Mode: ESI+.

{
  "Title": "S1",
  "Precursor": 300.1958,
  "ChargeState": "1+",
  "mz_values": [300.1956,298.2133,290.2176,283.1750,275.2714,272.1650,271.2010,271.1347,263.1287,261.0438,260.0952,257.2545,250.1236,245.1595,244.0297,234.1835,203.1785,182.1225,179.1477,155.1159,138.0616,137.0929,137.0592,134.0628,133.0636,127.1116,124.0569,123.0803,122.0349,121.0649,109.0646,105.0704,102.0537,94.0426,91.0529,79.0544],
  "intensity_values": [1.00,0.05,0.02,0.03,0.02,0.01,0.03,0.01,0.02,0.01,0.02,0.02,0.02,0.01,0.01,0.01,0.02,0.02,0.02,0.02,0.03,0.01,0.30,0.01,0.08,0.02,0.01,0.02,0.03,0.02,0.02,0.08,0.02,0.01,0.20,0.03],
  "ann": ["C19H26NO2+ precursor","","","","","","","","","","","","","","","C15H24NO+","C15H23+","","","","","","C8H9O2+","","C9H9O+","C8H15O+","","C8H11O+","","C8H9O+","C7H9O+","","C4H8NO2+","","C7H7+","C6H7+"]
}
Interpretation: Composition C19H26NO2+; not identified further. Estimated probability 0.97. It comes off at 2.9 min.

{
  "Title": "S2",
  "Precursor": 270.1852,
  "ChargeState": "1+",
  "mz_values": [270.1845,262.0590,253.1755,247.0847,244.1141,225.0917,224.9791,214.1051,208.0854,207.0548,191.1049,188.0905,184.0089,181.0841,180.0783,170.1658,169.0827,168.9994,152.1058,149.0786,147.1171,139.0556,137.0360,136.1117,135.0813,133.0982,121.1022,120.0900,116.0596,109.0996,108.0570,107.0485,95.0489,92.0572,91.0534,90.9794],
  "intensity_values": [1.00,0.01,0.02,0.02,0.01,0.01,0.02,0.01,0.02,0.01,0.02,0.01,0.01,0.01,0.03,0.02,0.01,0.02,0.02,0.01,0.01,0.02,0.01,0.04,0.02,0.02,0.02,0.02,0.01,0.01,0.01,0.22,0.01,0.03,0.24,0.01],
  "ann": ["C18H24NO+ precursor","","","","","","","","","","","","","","","","","","C9H14NO+","","","","","C9H14N+","","","","","","","","C7H7O+","C6H7O+","","C7H7+",""]
}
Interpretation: Likely formula C18H23NO ([M+H]+, ion C18H24NO+). Estimated probability 0.92. It comes off at 2.9 min.
Candidates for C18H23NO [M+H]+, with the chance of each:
  Dextrofemine, CC(COc1ccccc1)NC(C)Cc1ccccc1, p=0.07
  4-[3-(1-phenylpropan-2-ylamino)propyl]phenol, CC(Cc1ccccc1)NCCCc1ccc(O)cc1, p=0.06
  something else, p=0.87

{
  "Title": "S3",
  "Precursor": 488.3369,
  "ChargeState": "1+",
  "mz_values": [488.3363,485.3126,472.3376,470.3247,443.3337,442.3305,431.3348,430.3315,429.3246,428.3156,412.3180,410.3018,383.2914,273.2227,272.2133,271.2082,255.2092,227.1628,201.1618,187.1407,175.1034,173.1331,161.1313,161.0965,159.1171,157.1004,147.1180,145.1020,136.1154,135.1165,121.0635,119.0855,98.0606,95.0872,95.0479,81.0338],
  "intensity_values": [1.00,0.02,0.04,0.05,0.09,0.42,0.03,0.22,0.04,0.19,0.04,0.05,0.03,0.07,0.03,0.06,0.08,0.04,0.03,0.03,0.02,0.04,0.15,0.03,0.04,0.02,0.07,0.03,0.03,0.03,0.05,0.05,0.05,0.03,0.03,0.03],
  "ann": ["C29H46NO5+ precursor","","","C29H44NO4+","","C28H44NO3+","","","","","C27H42NO2+","C27H40NO2+","C26H39O2+","","","","C19H27+","C13H23O3+","C15H21+","","","","C12H17+","","","C12H13+","","","","C10H15+","C8H9O+","C9H11+","","","C6H7O+","C5H5O+"]
}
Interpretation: Composition C29H46NO5+; not identified further. Estimated probability 0.99. It comes off at 3.6 min.
Candidates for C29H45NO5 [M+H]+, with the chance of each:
  CC(=O)OC1CCC2(C)C(CCC3C2CCC2(C)C3CC3OC4(CC(C)CO4)C(=NO)C(C)C32)C1, p=0.06
  CC(=O)OC1CCC2(C)C(CCC3C2CCC2(C)C3CC3OC4(OCC(C)CC4=NO)C(C)C32)C1, p=0.05
  something else, p=0.89

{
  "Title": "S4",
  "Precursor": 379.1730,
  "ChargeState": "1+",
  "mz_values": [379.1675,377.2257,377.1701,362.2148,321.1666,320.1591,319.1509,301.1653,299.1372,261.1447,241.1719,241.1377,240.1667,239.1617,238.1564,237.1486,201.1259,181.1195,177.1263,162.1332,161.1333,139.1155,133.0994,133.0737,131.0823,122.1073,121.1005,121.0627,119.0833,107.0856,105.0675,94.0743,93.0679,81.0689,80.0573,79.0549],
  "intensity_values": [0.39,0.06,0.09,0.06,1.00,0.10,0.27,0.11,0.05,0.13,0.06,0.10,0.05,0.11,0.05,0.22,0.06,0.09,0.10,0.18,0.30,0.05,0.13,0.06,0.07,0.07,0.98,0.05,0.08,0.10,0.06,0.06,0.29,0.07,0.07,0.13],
  "ann": ["C18H28NaO7+ precursor","","","","C16H26NaO5+","","C16H24NaO5+","","","C14H22NaO3+","","","","","","","C14H17O+","C9H18NaO2+","C12H17O+","","","","","","","","C9H13+","C6H10NaO+","","C8H11+","","","","C6H9+","",""]
}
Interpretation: Likely formula C18H28O7 ([M+Na]+, ion C18H28NaO7+). Estimated probability 0.91. It comes off at 3.6 min.

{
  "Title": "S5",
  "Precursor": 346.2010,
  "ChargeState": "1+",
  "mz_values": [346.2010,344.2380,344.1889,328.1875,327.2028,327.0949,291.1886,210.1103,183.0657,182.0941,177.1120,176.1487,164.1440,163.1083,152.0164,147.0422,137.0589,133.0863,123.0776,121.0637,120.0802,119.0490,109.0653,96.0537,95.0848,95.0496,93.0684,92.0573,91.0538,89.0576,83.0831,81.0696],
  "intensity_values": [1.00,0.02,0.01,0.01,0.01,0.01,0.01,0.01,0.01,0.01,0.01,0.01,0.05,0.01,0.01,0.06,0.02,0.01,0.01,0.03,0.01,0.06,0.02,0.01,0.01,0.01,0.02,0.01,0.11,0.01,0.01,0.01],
  "ann": ["C20H28NO4+ precursor","","","","","","","","","","","","","","","","C8H9O2+","","","C8H9O+","C8H10N+","C8H7O+","","","C7H11+","C6H7O+","C7H9+","","C7H7+","","","C6H9+"]
}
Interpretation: Composition C20H28NO4+; not identified further. Estimated probability 0.97. It comes off at 2.8 min.

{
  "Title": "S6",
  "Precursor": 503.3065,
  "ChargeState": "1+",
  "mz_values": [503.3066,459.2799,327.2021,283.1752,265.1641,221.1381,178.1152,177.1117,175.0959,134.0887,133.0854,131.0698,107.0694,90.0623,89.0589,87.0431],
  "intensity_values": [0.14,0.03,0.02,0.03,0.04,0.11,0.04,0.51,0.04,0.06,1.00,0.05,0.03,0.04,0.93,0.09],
  "ann": ["C22H47O12+ precursor","","","","C12H25O6+","C10H21O5+","","C8H17O4+","C8H15O4+","","C6H13O3+","C6H11O3+","C4H11O3+","","C4H9O2+","C4H7O2+"]
}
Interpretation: Neutral formula C22H46O12 ([M+H]+); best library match undecaethylene glycol, SMILES OCCOCCOCCOCCOCCOCCOCCOCCOCCOCCOCCO. A positional isomer or stereoisomer could give the same spectrum. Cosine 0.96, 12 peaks. It comes off at 2.6 min.

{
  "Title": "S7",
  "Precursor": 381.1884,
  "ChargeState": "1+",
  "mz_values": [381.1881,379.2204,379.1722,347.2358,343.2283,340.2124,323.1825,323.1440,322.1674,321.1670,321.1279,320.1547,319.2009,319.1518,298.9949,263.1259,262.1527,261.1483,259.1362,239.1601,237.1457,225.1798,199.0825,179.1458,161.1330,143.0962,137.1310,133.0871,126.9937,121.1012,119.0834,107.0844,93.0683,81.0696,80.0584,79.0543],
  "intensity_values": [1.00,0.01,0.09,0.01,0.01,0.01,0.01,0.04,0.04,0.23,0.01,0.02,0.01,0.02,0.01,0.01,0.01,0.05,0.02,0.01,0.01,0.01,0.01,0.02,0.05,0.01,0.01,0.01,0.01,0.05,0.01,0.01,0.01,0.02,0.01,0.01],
  "ann": ["C18H30NaO7+ precursor","","","","","","","C15H24NaO6+","","C18H25O5+","","","","","","C15H19O4+","","C16H21O3+","","C12H24NaO3+","","","","","","","","","","C9H13+","","","","C6H9+","",""]
}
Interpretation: Likely formula C18H30O7 ([M+Na]+, ion C18H30NaO7+). Class: Carboxylic acids and derivatives. Estimated probability 0.95. It comes off at 3.6 min.
Candidates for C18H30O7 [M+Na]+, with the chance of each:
  2-[6-(2,4-diacetyloxybutyl)-3-methyloxan-2-yl]ethyl acetate, CC(=O)OCCC(CC1CCC(C)C(CCOC(C)=O)O1)OC(C)=O, p=0.18
  something else, p=0.82

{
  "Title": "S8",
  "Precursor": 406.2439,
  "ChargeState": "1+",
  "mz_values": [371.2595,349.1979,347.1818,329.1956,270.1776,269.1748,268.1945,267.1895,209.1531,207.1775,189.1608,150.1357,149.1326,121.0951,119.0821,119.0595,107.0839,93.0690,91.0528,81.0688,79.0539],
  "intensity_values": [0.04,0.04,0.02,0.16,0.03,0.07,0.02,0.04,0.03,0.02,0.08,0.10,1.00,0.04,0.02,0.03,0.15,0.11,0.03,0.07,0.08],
  "ann": ["","","","","","","","","","","","","C11H17+","","","","","C7H9+","","C6H9+","C6H7+"]
}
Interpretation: Likely formula C19H32O8 ([M+NH4]+, ion C19H36NO8+). This ion alone may not settle the call. Estimated probability 0.92. It comes off at 4.1 min.

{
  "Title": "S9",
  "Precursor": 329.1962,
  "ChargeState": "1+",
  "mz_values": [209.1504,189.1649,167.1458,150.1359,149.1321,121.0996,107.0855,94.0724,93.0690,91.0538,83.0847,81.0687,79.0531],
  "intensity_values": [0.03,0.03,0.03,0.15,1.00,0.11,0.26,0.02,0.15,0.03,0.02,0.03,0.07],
  "ann": ["","","","","C11H17+","","C8H11+","","C7H9+","","","","C6H7+"]
}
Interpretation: Likely formula C17H28O6 ([M+H]+, ion C17H29O6+). Class: Carboxylic acids and derivatives. Estimated probability 0.90. It comes off at 4.1 min.

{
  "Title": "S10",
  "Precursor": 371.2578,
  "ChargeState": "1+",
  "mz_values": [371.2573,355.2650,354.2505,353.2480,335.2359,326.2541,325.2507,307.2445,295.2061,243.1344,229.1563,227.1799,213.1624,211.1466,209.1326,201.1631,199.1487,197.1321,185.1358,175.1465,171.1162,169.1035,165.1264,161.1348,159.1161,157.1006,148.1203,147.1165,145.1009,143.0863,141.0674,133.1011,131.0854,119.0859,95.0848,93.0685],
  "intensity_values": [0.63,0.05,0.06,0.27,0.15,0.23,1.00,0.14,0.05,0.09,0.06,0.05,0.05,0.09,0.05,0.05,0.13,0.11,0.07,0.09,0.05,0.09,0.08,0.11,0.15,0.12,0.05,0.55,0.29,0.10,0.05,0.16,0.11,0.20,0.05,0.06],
  "ann": ["C24H35O3+ precursor","","","","C24H31O+","","C23H33O+","","","","","","C16H21+","C16H19+","","C15H21+","","C15H17+","","C13H19+","C13H15+","","C11H17O+","","C12H15+","C12H13+","","C11H15+","C11H13+","","","C10H13+","C10H11+","","C7H11+","C7H9+"]
}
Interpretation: Composition C24H35O3+; not identified further. Estimated probability 1.00. It comes off at 4.0 min.

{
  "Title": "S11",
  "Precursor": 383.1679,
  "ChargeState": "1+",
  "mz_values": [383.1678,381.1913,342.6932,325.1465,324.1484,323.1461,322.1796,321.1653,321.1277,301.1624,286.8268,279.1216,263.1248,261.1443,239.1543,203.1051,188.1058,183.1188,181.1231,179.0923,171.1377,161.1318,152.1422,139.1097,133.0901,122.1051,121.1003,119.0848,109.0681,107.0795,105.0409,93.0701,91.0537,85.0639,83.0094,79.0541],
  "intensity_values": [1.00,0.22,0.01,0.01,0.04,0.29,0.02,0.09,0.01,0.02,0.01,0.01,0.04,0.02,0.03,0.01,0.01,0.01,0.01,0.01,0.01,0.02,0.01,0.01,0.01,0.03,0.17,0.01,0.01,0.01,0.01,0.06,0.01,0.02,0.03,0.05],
  "ann": ["C17H28NaO8+ precursor","","","","","C15H24NaO6+","","C16H26NaO5+","","C15H25O6+","","","C13H20NaO4+","C14H22NaO3+","","","","","","","","C12H17+","","","","","C9H13+","C9H11+","","","","C7H9+","C7H7+","C5H9O+","C2H4NaO2+","C6H7+"]
}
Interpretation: Likely formula C17H28O8 ([M+Na]+, ion C17H28NaO8+). Estimated probability 0.94. It comes off at 3.5 min.
Candidates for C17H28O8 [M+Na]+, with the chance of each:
  4,6,8-triacetyloxynonan-2-yl acetate, CC(=O)OC(C)CC(CC(CC(C)OC(C)=O)OC(C)=O)OC(C)=O, p=0.25
  [5-acetyloxy-3,3-bis(2-acetyloxyethyl)pentyl] acetate, CC(=O)OCCC(CCOC(C)=O)(CCOC(C)=O)CCOC(C)=O, p=0.23
  [(2R,3R,4R,5S)-3,4,5-triacetyloxynonan-2-yl] acetate, CCCCC(OC(C)=O)C(OC(C)=O)C(OC(C)=O)C(C)OC(C)=O, p=0.08
  something else, p=0.44

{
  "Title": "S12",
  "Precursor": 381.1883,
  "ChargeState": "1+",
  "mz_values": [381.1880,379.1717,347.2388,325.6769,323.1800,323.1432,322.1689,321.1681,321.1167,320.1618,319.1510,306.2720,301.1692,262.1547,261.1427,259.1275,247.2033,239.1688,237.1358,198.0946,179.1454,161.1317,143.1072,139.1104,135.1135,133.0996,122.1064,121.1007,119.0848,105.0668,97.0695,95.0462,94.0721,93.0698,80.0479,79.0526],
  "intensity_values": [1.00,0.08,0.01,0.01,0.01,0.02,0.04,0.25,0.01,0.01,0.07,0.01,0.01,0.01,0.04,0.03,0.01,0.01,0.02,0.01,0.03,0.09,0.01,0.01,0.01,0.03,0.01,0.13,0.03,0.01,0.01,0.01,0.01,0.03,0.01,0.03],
  "ann": ["C18H30NaO7+ precursor","","","","C16H28NaO5+","","","C18H25O5+","","","C16H24NaO5+","","","","","","","","","","","C12H17+","","C9H15O+","","C10H13+","","C9H13+","C9H11+","","","C4H8NaO+","","C7H9+","",""]
}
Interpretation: Likely formula C18H30O7 ([M+Na]+, ion C18H30NaO7+). Estimated probability 0.95. It comes off at 3.6 min.
Candidates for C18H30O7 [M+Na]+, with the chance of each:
  2-[6-(2,4-diacetyloxybutyl)-3-methyloxan-2-yl]ethyl acetate, CC(=O)OCCC(CC1CCC(C)C(CCOC(C)=O)O1)OC(C)=O, p=0.15
  something else, p=0.85

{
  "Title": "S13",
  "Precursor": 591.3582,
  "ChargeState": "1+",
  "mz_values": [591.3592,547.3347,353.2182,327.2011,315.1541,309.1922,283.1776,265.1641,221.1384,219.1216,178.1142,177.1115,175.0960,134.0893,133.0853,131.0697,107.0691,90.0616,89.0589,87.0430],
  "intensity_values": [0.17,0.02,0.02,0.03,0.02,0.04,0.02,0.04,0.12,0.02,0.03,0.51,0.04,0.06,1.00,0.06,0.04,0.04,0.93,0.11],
  "ann": ["C26H55O14+ precursor","","","","","","","C12H25O6+","","","","C8H17O4+","C8H15O4+","","C6H13O3+","C6H11O3+","","","C4H9O2+","C4H7O2+"]
}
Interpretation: [M+H]+ of HO-PEG13-OH (C26H54O14); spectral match. OCCOCCOCCOCCOCCOCCOCCOCCOCCOCCOCCOCCOCCO. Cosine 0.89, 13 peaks. It comes off at 2.6 min.

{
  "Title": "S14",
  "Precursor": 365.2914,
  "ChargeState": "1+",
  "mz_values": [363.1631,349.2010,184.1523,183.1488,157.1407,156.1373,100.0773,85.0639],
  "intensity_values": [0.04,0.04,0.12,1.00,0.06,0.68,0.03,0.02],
  "ann": ["","","","C10H19N2O+","","C9H18NO+","",""]
}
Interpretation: Composition C20H37N4O2+; not identified further. This ion alone may not settle the call. Estimated probability 0.96. It comes off at 2.9 min.

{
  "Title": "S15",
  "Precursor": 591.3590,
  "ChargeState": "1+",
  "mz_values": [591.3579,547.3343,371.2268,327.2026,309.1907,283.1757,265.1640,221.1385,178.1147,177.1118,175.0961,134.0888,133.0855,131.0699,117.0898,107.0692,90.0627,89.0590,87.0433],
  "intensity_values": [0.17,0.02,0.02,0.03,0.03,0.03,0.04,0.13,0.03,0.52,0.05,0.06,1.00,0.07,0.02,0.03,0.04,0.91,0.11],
  "ann": ["C26H55O14+ precursor","","","","","","C12H25O6+","","","C8H17O4+","C8H15O4+","","C6H13O3+","C6H11O3+","C6H13O2+","","","C4H9O2+","C4H7O2+"]
}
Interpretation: Neutral formula C26H54O14 ([M+H]+); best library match HO-PEG13-OH, SMILES OCCOCCOCCOCCOCCOCCOCCOCCOCCOCCOCCOCCOCCO. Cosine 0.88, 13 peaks. It comes off at 2.7 min.

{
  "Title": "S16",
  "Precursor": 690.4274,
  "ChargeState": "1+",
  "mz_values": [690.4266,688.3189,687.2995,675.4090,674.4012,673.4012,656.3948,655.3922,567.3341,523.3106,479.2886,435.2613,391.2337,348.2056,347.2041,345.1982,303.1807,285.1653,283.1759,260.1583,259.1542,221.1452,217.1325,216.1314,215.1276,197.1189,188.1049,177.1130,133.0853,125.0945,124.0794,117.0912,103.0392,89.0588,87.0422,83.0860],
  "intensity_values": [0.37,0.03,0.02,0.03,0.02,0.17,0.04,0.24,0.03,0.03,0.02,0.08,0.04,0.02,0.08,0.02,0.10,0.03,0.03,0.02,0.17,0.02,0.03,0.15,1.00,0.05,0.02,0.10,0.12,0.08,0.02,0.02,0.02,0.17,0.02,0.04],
  "ann": ["C31H64NO15+ precursor","","","","","","","","","","","","","","C17H31O7+","","","","","","","","","","C11H19O4+","","","C11H15NO+•","C6H13O3+","C8H13O+","","","","C4H9O2+","","C6H11+"]
}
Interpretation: Likely formula C31H60O15 ([M+NH4]+, ion C31H64NO15+). Estimated probability 0.93. It comes off at 3.1 min.
Candidates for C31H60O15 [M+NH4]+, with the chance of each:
  O=C(O)CCCCCCCC(=O)OCCOCCOCCOCCOCCOCCOCCOCCOCCOCCOCCO (in silico), p=0.19
  something else, p=0.81

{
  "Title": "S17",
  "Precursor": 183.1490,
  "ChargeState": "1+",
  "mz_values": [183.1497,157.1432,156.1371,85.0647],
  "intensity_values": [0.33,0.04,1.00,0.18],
  "ann": ["C10H19N2O+ precursor","","C9H18NO+","C5H9O+"]
}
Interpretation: Likely formula C10H18N2O ([M+H]+, ion C10H19N2O+). Estimated probability 0.96. It comes off at 2.8 min.

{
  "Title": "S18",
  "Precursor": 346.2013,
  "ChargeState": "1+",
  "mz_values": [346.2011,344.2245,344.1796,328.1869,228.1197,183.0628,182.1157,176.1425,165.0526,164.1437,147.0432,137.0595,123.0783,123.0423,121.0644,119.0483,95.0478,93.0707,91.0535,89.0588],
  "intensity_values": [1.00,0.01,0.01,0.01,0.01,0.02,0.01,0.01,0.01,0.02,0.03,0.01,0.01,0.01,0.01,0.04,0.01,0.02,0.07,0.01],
  "ann": ["C20H28NO4+ precursor","","","","","","C10H16NO2+","C12H18N+","","","C9H7O2+","C8H9O2+","","","C8H9O+","C8H7O+","C6H7O+","","C7H7+",""]
}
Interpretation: Composition C20H28NO4+; not identified further. Estimated probability 0.97. It comes off at 2.8 min.

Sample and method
Organism: Homo sapiens
Instrument: maXis
Preparation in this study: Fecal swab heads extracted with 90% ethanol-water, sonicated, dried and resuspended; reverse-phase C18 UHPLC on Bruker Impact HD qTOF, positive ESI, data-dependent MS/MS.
Material: feces (swab extract)
Extract: 90% ethanol-water
Study: AMG Veg 500 09222016
